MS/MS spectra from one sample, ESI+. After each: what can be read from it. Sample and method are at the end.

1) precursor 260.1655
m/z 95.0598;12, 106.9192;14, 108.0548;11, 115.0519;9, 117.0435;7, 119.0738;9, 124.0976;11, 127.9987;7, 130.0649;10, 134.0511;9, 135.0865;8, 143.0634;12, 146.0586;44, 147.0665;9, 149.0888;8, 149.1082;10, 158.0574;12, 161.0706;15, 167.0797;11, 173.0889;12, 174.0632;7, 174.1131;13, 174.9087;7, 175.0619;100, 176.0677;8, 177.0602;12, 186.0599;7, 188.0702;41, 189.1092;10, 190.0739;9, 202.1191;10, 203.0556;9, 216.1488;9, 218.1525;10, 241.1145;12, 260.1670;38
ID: Ion C16H22NO2+, likely [M+H]+ of C16H21NO2; structure open. Confidence 0.97. Eluted at 10.9 min.
Possible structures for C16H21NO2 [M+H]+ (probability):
- 2-heptyl-3-hydroxy-4(1H)-Quinolone, CCCCCCCc1nc2ccccc2c(O)c1O 0.21
- other 0.79
Peaks:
- 130.0649 = C9H8N+
- 146.0586 = C9H8NO+
- 188.0702 = C11H10NO2+
- 218.1525 = C14H20NO+

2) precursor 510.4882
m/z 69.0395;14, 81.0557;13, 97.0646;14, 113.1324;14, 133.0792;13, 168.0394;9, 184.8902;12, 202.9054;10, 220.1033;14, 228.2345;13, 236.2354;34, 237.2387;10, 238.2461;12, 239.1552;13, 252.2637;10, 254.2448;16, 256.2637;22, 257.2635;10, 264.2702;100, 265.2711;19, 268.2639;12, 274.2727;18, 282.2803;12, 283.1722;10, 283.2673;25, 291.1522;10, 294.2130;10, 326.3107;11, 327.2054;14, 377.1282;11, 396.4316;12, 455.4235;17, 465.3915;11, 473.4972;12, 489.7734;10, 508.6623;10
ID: Lipid: Cer 32:1;O2 (C32H63NO3, [M+H]+). Only the total of carbons and double bonds is known. Eluted at 11.4 min.
Peaks:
- 97.0646 = C6H9O+
- 113.1324 = C8H17+
- 236.2354 = C16H30N+
- 254.2448 = C16H32NO+
- 256.2637 = C16H34NO+
- 268.2639 = C17H34NO+
- 274.2727 = C16H36NO2+
- 282.2803 = C18H36NO+

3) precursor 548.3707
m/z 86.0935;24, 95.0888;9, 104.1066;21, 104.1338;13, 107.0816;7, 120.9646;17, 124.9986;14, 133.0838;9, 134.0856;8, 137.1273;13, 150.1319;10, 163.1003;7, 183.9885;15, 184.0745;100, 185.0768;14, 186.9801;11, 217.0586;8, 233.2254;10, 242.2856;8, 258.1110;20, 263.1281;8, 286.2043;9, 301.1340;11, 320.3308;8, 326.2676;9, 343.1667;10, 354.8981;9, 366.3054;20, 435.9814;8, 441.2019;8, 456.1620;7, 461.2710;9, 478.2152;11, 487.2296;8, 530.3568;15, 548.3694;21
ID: [M+H]+ of LPC 20:2, C28H54NO7P (rule-based lipid annotation). Double-bond position and branching are not determined. Eluted at 7.1 min.
Peaks:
- 104.1066 = C5H14NO+
- 124.9986 = C2H6O4P+
- 233.2254 = C17H29+
- 263.1281 = C15H19O4+
- 320.3308 = C22H42N+
- 326.2676 = C19H36NO3+
- 530.3568 = C28H53NO6P+
- 548.3694 = C28H55NO7P+ (precursor)

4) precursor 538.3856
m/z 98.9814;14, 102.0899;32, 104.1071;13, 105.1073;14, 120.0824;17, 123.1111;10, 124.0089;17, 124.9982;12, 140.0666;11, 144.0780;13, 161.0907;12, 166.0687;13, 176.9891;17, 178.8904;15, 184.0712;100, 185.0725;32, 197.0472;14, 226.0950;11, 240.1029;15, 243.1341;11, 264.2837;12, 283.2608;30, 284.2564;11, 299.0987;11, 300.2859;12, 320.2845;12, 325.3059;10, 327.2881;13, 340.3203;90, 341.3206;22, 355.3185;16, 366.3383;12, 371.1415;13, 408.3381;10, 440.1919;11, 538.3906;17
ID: Level 3: LPC 19:0 | C27H56NO7P | [M+H]+. The spectrum gives chain length, not branching or attachment site. Eluted at 7.8 min.
Peaks:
- 102.0899 = C5H12NO+
- 104.1071 = C5H14NO+
- 124.9982 = C2H6O4P+
- 243.1341 = C9H24O5P+
- 283.2608 = C18H35O2+
- 284.2564 = C17H34NO2+
- 327.2881 = C20H39O3+
- 340.3203 = C21H42NO2+
- 355.3185 = C22H43O3+
- 366.3383 = C23H44NO2+
- 538.3906 = C27H57NO7P+ (precursor)

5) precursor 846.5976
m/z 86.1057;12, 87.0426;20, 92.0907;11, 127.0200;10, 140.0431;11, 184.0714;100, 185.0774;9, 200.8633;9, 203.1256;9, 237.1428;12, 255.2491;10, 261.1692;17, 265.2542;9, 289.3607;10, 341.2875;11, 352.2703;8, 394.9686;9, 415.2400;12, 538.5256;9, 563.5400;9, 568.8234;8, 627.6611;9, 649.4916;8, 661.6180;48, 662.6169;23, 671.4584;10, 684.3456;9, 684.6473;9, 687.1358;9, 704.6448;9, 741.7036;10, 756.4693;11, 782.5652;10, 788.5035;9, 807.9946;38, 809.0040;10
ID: Tentative composition C49H85NO8P+. Confidence 0.75. Eluted at 7.9 min.
Peaks:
- 87.0426 = C4H7O2+
- 203.1256 = C10H19O4+
- 261.1692 = C13H25O5+
- 563.5400 = C37H71O3+
- 662.6169 = C46H80NO+
- 671.4584 = C37H68O8P+
- 782.5652 = C44H81NO8P+

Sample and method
Source given for the study: Homo sapiens
Acquired on: maXis
Study design: Cultured microbial communities from cystic fibrosis sputum were grown in tubes and sectioned along an oxygen gradient. Tubes were treated with antibiotics (tobramycin) or left untreated, and sections were profiled by LC-MS.
Preparation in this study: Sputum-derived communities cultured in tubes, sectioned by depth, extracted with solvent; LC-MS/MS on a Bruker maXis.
Material: sputum culture section
Treatment: tobramycin
Study: 3D WinCF Tubes
MassIVE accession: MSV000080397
